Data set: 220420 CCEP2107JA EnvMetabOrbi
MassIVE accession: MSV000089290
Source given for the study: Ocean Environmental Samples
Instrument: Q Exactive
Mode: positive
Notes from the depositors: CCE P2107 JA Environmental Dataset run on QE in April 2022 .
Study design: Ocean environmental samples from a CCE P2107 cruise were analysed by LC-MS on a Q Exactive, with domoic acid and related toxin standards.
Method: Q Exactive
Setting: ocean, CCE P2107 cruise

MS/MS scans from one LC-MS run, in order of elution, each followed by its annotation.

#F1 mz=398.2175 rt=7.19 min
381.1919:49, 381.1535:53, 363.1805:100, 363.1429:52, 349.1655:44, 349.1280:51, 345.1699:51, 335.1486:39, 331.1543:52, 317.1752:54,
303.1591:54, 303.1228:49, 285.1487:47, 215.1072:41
C20H32NO7+; most likely C20H28O7 as [M+NH4]+. No structure assigned. Estimated probability 0.94.
Fragment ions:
- 215.1072 C14H15O2+
- 285.1487 C18H21O3+
- 303.1228 C17H19O5+
- 303.1591 C18H23O4+
- 317.1752 C19H25O4+
- 331.1543 C19H23O5+
- 335.1486 C18H23O6+
- 345.1699 C20H25O5+
- 349.1655 C19H25O6+
- 363.1805 C20H27O6+
- 381.1919 C20H29O7+

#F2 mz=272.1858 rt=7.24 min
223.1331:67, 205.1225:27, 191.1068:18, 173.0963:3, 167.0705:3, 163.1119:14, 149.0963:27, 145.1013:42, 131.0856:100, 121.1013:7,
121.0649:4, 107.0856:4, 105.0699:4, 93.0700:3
C14H26NO4+; most likely C14H22O4 as [M+NH4]+. No structure assigned. Estimated probability 0.99.
Candidates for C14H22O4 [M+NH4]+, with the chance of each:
- COC(=O)CC1CCC(=O)C1CC=CC(C)OC 10%
- something else 90%
Fragment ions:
- 107.0856 C8H11+
- 121.0649 C8H9O+
- 121.1013 C9H13+
- 145.1013 C11H13+
- 149.0963 C10H13O+
- 163.1119 C11H15O+
- 191.1068 C12H15O2+
- 205.1225 C13H17O2+
- 223.1331 C13H19O3+

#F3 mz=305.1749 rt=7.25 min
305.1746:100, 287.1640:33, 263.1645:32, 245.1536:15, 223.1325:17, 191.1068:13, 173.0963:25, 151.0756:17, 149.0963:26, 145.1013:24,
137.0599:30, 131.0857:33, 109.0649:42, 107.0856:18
Ion formula C18H25O4+; adduct and structure open. Estimated probability 1.00.
Fragment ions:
- 107.0856 C8H11+
- 109.0649 C7H9O+
- 137.0599 C8H9O2+
- 145.1013 C11H13+
- 149.0963 C10H13O+
- 151.0756 C9H11O2+
- 173.0963 C12H13O+
- 191.1068 C12H15O2+
- 223.1325 C13H19O3+
- 245.1536 C16H21O2+
- 263.1645 C16H23O3+
- 287.1640 C18H23O3+
- 305.1746 precursor

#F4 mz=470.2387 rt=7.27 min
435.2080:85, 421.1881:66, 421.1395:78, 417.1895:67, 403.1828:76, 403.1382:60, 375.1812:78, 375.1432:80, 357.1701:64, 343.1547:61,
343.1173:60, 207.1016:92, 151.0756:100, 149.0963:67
C23H36NO9+; most likely C23H32O9 as [M+NH4]+. No structure assigned. Estimated probability 0.97.
Fragment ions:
- 149.0963 C10H13O+
- 151.0756 C9H11O2+
- 207.1016 C12H15O3+
- 343.1547 C20H23O5+
- 357.1701 C21H25O5+
- 375.1432 C20H23O7+
- 375.1812 C21H27O6+

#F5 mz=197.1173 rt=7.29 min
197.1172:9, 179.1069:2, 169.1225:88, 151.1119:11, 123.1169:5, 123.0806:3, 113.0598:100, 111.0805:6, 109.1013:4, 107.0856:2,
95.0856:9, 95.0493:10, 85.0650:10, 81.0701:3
Ion formula C11H17O3+; adduct and structure open. Estimated probability 1.00.
Fragment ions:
- 85.0650 C5H9O+
- 95.0493 C6H7O+
- 95.0856 C7H11+
- 109.1013 C8H13+
- 111.0805 C7H11O+
- 113.0598 C6H9O2+
- 123.1169 C9H15+
- 151.1119 C10H15O+
- 169.1225 C10H17O2+
- 197.1172 precursor

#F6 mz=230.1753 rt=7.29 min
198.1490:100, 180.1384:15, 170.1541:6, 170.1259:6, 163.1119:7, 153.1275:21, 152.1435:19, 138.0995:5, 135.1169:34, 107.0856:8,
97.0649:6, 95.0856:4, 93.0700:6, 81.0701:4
C12H24NO3+; most likely C12H23NO3 as [M+H]+. No structure assigned. Likely class: Fatty Acyls. Estimated probability 1.00.
Fragment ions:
- 81.0701 C6H9+
- 93.0700 C7H9+
- 95.0856 C7H11+
- 97.0649 C6H9O+
- 107.0856 C8H11+
- 135.1169 C10H15+
- 152.1435 C10H18N+
- 153.1275 C10H17O+
- 163.1119 C11H15O+
- 170.1541 C10H20NO+
- 180.1384 C11H18NO+
- 198.1490 C11H20NO2+

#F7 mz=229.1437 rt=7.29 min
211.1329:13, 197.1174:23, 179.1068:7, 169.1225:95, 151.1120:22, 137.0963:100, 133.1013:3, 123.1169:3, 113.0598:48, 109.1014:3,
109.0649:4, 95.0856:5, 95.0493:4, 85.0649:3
C12H21O4+; most likely C12H20O4 as [M+H]+. No structure assigned. Estimated probability 0.98.
Fragment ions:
- 95.0493 C6H7O+
- 95.0856 C7H11+
- 113.0598 C6H9O2+
- 137.0963 C9H13O+
- 151.1120 C10H15O+
- 169.1225 C10H17O2+
- 179.1068 C11H15O2+
- 197.1174 C11H17O3+
- 211.1329 C12H19O3+

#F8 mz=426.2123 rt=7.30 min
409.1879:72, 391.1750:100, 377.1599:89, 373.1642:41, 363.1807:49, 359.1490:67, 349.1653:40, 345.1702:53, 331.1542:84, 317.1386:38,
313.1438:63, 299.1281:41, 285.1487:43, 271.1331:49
C21H32NO8+; most likely C21H28O8 as [M+NH4]+. No structure assigned. Estimated probability 0.96.
Fragment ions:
- 285.1487 C18H21O3+
- 299.1281 C18H19O4+
- 313.1438 C19H21O4+
- 317.1386 C18H21O5+
- 331.1542 C19H23O5+
- 345.1702 C20H25O5+
- 349.1653 C19H25O6+
- 359.1490 C20H23O6+
- 363.1807 C20H27O6+
- 373.1642 C21H25O6+
- 377.1599 C20H25O7+
- 391.1750 C21H27O7+

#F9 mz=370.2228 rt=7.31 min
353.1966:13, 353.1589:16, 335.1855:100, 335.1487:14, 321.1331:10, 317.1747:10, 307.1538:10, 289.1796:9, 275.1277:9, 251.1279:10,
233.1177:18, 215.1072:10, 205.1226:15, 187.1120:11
C19H32NO6+; most likely C19H28O6 as [M+NH4]+. No structure assigned. Estimated probability 0.97.
Fragment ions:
- 187.1120 C13H15O+
- 205.1226 C13H17O2+
- 251.1279 C14H19O4+
- 275.1277 C16H19O4+
- 289.1796 C18H25O3+
- 307.1538 C17H23O5+
- 317.1747 C19H25O4+
- 335.1855 C19H27O5+
- 353.1966 C19H29O6+

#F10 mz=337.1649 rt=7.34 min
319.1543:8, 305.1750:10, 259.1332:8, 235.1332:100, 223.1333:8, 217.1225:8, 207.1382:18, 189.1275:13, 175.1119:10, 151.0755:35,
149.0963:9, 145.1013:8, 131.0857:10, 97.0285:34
Ion formula C18H25O6+; adduct and structure open. Estimated probability 0.98.
Fragment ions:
- 97.0285 C5H5O2+
- 145.1013 C11H13+
- 149.0963 C10H13O+
- 151.0755 C9H11O2+
- 175.1119 C12H15O+
- 189.1275 C13H17O+
- 207.1382 C13H19O2+
- 217.1225 C14H17O2+
- 223.1333 C13H19O3+
- 235.1332 C14H19O3+
- 259.1332 C16H19O3+
- 319.1543 C18H23O5+

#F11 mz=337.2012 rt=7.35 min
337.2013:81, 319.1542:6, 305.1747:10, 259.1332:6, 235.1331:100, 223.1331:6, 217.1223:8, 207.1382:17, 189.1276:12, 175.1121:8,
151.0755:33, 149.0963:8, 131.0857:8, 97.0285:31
Ion formula C19H29O5+; adduct and structure open. Estimated probability 1.00.
Fragment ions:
- 97.0285 C5H5O2+
- 149.0963 C10H13O+
- 151.0755 C9H11O2+
- 175.1121 C12H15O+
- 189.1276 C13H17O+
- 207.1382 C13H19O2+
- 217.1223 C14H17O2+
- 223.1331 C13H19O3+
- 235.1331 C14H19O3+
- 259.1332 C16H19O3+
- 305.1747 C18H25O4+
- 337.2013 precursor

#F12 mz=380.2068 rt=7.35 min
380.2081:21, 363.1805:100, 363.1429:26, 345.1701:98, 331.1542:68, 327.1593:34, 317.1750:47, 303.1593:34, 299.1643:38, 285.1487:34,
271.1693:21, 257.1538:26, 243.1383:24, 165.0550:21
C20H30NO6+; most likely C20H26O6 as [M+NH4]+. No structure assigned. Estimated probability 0.98.
Fragment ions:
- 165.0550 C9H9O3+
- 243.1383 C16H19O2+
- 257.1538 C17H21O2+
- 271.1693 C18H23O2+
- 285.1487 C18H21O3+
- 299.1643 C19H23O3+
- 303.1593 C18H23O4+
- 317.1750 C19H25O4+
- 327.1593 C20H23O4+
- 331.1542 C19H23O5+
- 345.1701 C20H25O5+
- 363.1805 C20H27O6+
- 380.2081 precursor

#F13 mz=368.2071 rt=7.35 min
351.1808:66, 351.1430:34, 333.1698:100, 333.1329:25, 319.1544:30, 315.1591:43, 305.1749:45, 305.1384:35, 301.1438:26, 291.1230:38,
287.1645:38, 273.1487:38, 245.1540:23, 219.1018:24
C19H30NO6+; most likely C19H26O6 as [M+NH4]+. No structure assigned. Estimated probability 0.97.
Fragment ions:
- 219.1018 C13H15O3+
- 245.1540 C16H21O2+
- 273.1487 C17H21O3+
- 287.1645 C18H23O3+
- 291.1230 C16H19O5+
- 301.1438 C18H21O4+
- 305.1384 C17H21O5+
- 305.1749 C18H25O4+
- 315.1591 C19H23O4+
- 319.1544 C18H23O5+
- 333.1698 C19H25O5+
- 351.1808 C19H27O6+

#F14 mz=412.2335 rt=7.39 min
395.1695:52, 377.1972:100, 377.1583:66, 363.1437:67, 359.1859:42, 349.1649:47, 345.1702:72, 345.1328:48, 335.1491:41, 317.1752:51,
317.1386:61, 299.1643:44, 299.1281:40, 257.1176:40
C21H34NO7+; most likely C21H30O7 as [M+NH4]+. No structure assigned. Estimated probability 0.98.
Fragment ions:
- 299.1281 C18H19O4+
- 299.1643 C19H23O3+
- 317.1386 C18H21O5+
- 317.1752 C19H25O4+
- 335.1491 C18H23O6+
- 345.1702 C20H25O5+
- 349.1649 C19H25O6+
- 359.1859 C21H27O5+
- 377.1972 C21H29O6+

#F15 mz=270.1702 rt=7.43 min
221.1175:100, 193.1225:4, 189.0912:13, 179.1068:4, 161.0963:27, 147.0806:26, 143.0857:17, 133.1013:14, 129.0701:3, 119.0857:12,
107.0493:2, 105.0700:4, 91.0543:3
Ion formula C14H24NO4+; adduct and structure open. Estimated probability 1.00.
Fragment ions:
- 105.0700 C8H9+
- 119.0857 C9H11+
- 143.0857 C11H11+
- 147.0806 C10H11O+
- 161.0963 C11H13O+
- 189.0912 C12H13O2+
- 221.1175 C13H17O3+

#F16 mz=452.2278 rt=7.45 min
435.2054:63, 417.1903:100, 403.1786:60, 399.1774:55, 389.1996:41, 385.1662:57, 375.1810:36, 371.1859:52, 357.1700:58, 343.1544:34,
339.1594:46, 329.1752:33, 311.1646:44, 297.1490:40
C23H34NO8+; most likely C23H30O8 as [M+NH4]+. No structure assigned. Estimated probability 0.93.
Fragment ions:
- 311.1646 C20H23O3+
- 329.1752 C20H25O4+
- 339.1594 C21H23O4+
- 343.1544 C20H23O5+
- 357.1700 C21H25O5+
- 371.1859 C22H27O5+
- 375.1810 C21H27O6+
- 417.1903 C23H29O7+

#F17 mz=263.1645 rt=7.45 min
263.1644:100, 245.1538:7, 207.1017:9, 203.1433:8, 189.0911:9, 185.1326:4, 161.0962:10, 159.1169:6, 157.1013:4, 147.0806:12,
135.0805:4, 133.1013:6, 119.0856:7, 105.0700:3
Ion formula C16H23O3+; adduct and structure open. Estimated probability 1.00.
Fragment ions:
- 105.0700 C8H9+
- 119.0856 C9H11+
- 135.0805 C9H11O+
- 147.0806 C10H11O+
- 157.1013 C12H13+
- 159.1169 C12H15+
- 161.0962 C11H13O+
- 185.1326 C14H17+
- 189.0911 C12H13O2+
- 203.1433 C14H19O+
- 207.1017 C12H15O3+
- 245.1538 C16H21O2+
- 263.1644 precursor

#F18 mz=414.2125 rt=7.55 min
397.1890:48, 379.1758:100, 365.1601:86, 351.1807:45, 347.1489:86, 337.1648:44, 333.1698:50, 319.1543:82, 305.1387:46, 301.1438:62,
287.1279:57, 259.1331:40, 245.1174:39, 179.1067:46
C20H32NO8+; most likely C20H28O8 as [M+NH4]+. No structure assigned. Estimated probability 0.96.
Fragment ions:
- 179.1067 C11H15O2+
- 287.1279 C17H19O4+
- 301.1438 C18H21O4+
- 305.1387 C17H21O5+
- 319.1543 C18H23O5+
- 333.1698 C19H25O5+
- 337.1648 C18H25O6+
- 347.1489 C19H23O6+
- 351.1807 C19H27O6+
- 365.1601 C19H25O7+
- 379.1758 C20H27O7+

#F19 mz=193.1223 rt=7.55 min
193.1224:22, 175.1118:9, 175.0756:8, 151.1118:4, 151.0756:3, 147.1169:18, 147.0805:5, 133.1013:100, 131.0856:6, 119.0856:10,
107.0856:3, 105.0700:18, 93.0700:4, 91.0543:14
Ion formula C12H17O2+; adduct and structure open. Possibly formed in the source. Estimated probability 1.00.
Fragment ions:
- 91.0543 C7H7+
- 105.0700 C8H9+
- 119.0856 C9H11+
- 147.0805 C10H11O+
- 147.1169 C11H15+
- 175.1118 C12H15O+
- 193.1224 precursor

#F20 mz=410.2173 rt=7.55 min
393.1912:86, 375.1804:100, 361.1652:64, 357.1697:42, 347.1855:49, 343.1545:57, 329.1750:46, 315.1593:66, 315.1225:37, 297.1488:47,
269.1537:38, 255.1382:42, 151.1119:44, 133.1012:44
C21H32NO7+; most likely C21H28O7 as [M+NH4]+. No structure assigned. Estimated probability 0.94.
Fragment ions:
- 151.1119 C10H15O+
- 269.1537 C18H21O2+
- 297.1488 C19H21O3+
- 315.1225 C18H19O5+
- 315.1593 C19H23O4+
- 329.1750 C20H25O4+
- 343.1545 C20H23O5+
- 347.1855 C20H27O5+
- 357.1697 C21H25O5+
- 361.1652 C20H25O6+
- 375.1804 C21H27O6+
- 393.1912 C21H29O7+

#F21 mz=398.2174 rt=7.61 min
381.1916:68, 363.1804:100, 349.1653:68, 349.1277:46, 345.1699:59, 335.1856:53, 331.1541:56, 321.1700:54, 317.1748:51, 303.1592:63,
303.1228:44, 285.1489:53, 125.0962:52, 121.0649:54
C20H32NO7+; most likely C20H28O7 as [M+NH4]+. No structure assigned. Estimated probability 0.96.
Fragment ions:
- 121.0649 C8H9O+
- 125.0962 C8H13O+
- 285.1489 C18H21O3+
- 303.1228 C17H19O5+
- 303.1592 C18H23O4+
- 317.1748 C19H25O4+
- 321.1700 C18H25O5+
- 331.1541 C19H23O5+
- 335.1856 C19H27O5+
- 345.1699 C20H25O5+
- 349.1653 C19H25O6+
- 363.1804 C20H27O6+
- 381.1916 C20H29O7+

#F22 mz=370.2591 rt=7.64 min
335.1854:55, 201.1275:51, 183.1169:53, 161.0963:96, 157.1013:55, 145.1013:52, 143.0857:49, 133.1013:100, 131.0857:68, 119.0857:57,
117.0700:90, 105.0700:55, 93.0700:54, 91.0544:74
C20H36NO5+; most likely C20H32O5 as [M+NH4]+. No structure assigned. Estimated probability 0.97.
Fragment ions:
- 91.0544 C7H7+
- 93.0700 C7H9+
- 105.0700 C8H9+
- 117.0700 C9H9+
- 119.0857 C9H11+
- 143.0857 C11H11+
- 145.1013 C11H13+
- 157.1013 C12H13+
- 161.0963 C11H13O+
- 183.1169 C14H15+
- 201.1275 C14H17O+

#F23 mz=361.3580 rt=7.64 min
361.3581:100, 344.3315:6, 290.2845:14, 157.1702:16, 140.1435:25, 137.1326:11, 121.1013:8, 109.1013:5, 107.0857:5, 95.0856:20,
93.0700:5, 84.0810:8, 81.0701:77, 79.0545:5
C24H45N2+; most likely C24H44N2 as [M+H]+. No structure assigned. Estimated probability 0.96.
Candidates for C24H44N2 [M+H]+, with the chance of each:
- CC(C)=CCCC(C)=CCCC(C)=CCN(CC=C(C)C)CCCCN (in silico) 21%
- something else 79%
Fragment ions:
- 79.0545 C6H7+
- 81.0701 C6H9+
- 84.0810 C5H10N+
- 93.0700 C7H9+
- 95.0856 C7H11+
- 107.0857 C8H11+
- 109.1013 C8H13+
- 121.1013 C9H13+
- 137.1326 C10H17+
- 140.1435 C9H18N+
- 157.1702 C9H21N2+
- 290.2845 C20H36N+
- 344.3315 C24H42N+
- 361.3581 precursor

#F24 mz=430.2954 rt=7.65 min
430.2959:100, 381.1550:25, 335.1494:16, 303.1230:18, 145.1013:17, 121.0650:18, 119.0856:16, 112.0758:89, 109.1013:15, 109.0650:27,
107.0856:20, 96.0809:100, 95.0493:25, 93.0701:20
Ion formula C26H40NO4+; adduct and structure open. Likely class: Prenol lipids. Estimated probability 1.00.
Fragment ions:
- 93.0701 C7H9+
- 95.0493 C6H7O+
- 96.0809 C6H10N+
- 107.0856 C8H11+
- 109.0650 C7H9O+
- 109.1013 C8H13+
- 112.0758 C6H10NO+
- 119.0856 C9H11+
- 121.0650 C8H9O+
- 145.1013 C11H13+
- 430.2959 precursor

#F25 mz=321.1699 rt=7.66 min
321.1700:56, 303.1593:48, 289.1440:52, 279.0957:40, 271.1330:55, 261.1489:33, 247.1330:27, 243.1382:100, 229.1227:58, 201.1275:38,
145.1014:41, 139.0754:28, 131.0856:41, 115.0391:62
Ion formula C18H25O5+; adduct and structure open. Estimated probability 1.00.
Fragment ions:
- 115.0391 C5H7O3+
- 139.0754 C8H11O2+
- 145.1014 C11H13+
- 201.1275 C14H17O+
- 229.1227 C15H17O2+
- 243.1382 C16H19O2+
- 247.1330 C15H19O3+
- 261.1489 C16H21O3+
- 271.1330 C17H19O3+
- 289.1440 C17H21O4+
- 303.1593 C18H23O4+
- 321.1700 precursor

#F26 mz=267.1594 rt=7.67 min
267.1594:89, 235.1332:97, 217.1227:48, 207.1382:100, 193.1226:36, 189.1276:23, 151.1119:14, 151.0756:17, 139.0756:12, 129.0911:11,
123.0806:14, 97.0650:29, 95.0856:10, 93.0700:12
Ion formula C15H23O4+; adduct and structure open. Estimated probability 1.00.
Fragment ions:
- 93.0700 C7H9+
- 95.0856 C7H11+
- 97.0650 C6H9O+
- 123.0806 C8H11O+
- 129.0911 C7H13O2+
- 139.0756 C8H11O2+
- 151.0756 C9H11O2+
- 151.1119 C10H15O+
- 189.1276 C13H17O+
- 193.1226 C12H17O2+
- 207.1382 C13H19O2+
- 217.1227 C14H17O2+
- 235.1332 C14H19O3+
- 267.1594 precursor

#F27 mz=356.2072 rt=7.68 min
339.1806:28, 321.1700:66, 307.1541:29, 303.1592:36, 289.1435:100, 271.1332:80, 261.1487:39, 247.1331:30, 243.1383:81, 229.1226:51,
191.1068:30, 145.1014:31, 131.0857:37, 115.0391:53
C18H30NO6+; most likely C18H26O6 as [M+NH4]+. No structure assigned. Estimated probability 0.99.
Fragment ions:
- 115.0391 C5H7O3+
- 145.1014 C11H13+
- 191.1068 C12H15O2+
- 229.1226 C15H17O2+
- 243.1383 C16H19O2+
- 247.1331 C15H19O3+
- 261.1487 C16H21O3+
- 271.1332 C17H19O3+
- 289.1435 C17H21O4+
- 303.1592 C18H23O4+
- 307.1541 C17H23O5+
- 321.1700 C18H25O5+
- 339.1806 C18H27O6+

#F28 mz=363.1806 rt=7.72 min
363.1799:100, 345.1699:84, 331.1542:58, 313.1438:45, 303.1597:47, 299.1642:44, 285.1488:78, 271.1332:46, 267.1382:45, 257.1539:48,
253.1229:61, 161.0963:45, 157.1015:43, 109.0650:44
Ion formula C20H27O6+; adduct and structure open. Estimated probability 1.00.
Fragment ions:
- 109.0650 C7H9O+
- 157.1015 C12H13+
- 161.0963 C11H13O+
- 253.1229 C17H17O2+
- 257.1539 C17H21O2+
- 267.1382 C18H19O2+
- 271.1332 C17H19O3+
- 285.1488 C18H21O3+
- 299.1642 C19H23O3+
- 303.1597 C18H23O4+
- 313.1438 C19H21O4+
- 331.1542 C19H23O5+
- 345.1699 C20H25O5+
- 363.1799 precursor

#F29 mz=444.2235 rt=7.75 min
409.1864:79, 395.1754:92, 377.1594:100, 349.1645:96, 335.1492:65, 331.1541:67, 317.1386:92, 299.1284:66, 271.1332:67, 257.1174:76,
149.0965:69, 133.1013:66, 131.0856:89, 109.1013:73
C21H34NO9+; most likely C21H30O9 as [M+NH4]+. No structure assigned. Estimated probability 0.95.
Fragment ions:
- 109.1013 C8H13+
- 149.0965 C10H13O+
- 299.1284 C18H19O4+
- 317.1386 C18H21O5+
- 331.1541 C19H23O5+
- 335.1492 C18H23O6+
- 349.1645 C19H25O6+
- 377.1594 C20H25O7+
- 409.1864 C21H29O8+

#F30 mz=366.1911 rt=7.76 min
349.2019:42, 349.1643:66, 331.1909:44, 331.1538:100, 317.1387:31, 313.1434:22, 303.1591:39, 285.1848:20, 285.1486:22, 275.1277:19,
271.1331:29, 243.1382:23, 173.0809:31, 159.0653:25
C19H28NO6+; most likely C19H24O6 as [M+NH4]+. No structure assigned. Estimated probability 1.00.
Fragment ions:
- 159.0653 C7H11O4+
- 173.0809 C8H13O4+
- 243.1382 C16H19O2+
- 271.1331 C17H19O3+
- 275.1277 C16H19O4+
- 285.1486 C18H21O3+
- 303.1591 C18H23O4+
- 313.1434 C19H21O4+
- 317.1387 C18H21O5+
- 331.1538 C19H23O5+
- 349.1643 C19H25O6+

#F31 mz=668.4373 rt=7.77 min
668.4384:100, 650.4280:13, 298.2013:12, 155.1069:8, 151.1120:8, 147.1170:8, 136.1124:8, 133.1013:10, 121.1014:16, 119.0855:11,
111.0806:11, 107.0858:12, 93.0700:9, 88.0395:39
Ion formula C36H62NO10+; adduct and structure open. Estimated probability 0.99.
Fragment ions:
- 88.0395 C3H6NO2+
- 93.0700 C7H9+
- 107.0858 C8H11+
- 111.0806 C7H11O+
- 119.0855 C9H11+
- 121.1014 C9H13+
- 136.1124 C9H14N+
- 147.1170 C11H15+
- 151.1120 C10H15O+
- 155.1069 C9H15O2+
- 298.2013 C16H28NO4+
- 650.4280 C36H60NO9+
- 668.4384 precursor

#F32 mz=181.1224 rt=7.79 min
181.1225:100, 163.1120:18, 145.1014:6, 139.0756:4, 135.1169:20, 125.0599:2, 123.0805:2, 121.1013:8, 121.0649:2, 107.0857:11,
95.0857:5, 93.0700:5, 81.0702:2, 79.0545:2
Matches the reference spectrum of Dihydroactinidiolide. Formula C11H16O2, ion [M+H]+, structure CC1(C)CCCC2(C)OC(=O)C=C12. Belongs to Organoheterocyclic compounds > Benzofurans.
Fragment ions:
- 79.0545 C6H7+
- 81.0702 C6H9+
- 93.0700 C7H9+
- 95.0857 C7H11+
- 107.0857 C8H11+
- 121.0649 C8H9O+
- 121.1013 C9H13+
- 123.0805 C8H11O+
- 125.0599 C7H9O2+
- 135.1169 C10H15+
- 139.0756 C8H11O2+
- 145.1014 C11H13+
- 163.1120 C11H15O+
- 181.1225 precursor

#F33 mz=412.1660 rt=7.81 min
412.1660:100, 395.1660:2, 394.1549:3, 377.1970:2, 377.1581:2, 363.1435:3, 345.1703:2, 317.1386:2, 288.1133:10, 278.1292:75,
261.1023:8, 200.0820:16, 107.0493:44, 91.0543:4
Level 2: Coelenteramide | C25H21N3O3 | [M+H]+ | c1ccccc1Cc1nc(-c2ccc(O)cc2)cnc1N=C(O)Cc1ccc(O)cc1. (Benzene and substituted derivatives).
Fragment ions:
- 91.0543 C7H7+ benzyl/tropylium
- 107.0493 C7H7O+ hydroxybenzyl
- 200.0820 C11H10N3O+
- 261.1023 C17H13N2O+ (*c1ncc(-c2ccc(O)cc2)nc1Cc1ccccc1)
- 278.1292 C17H16N3O+
- 288.1133 C18H14N3O+
- 394.1549 C25H20N3O2+
- 412.1660 precursor
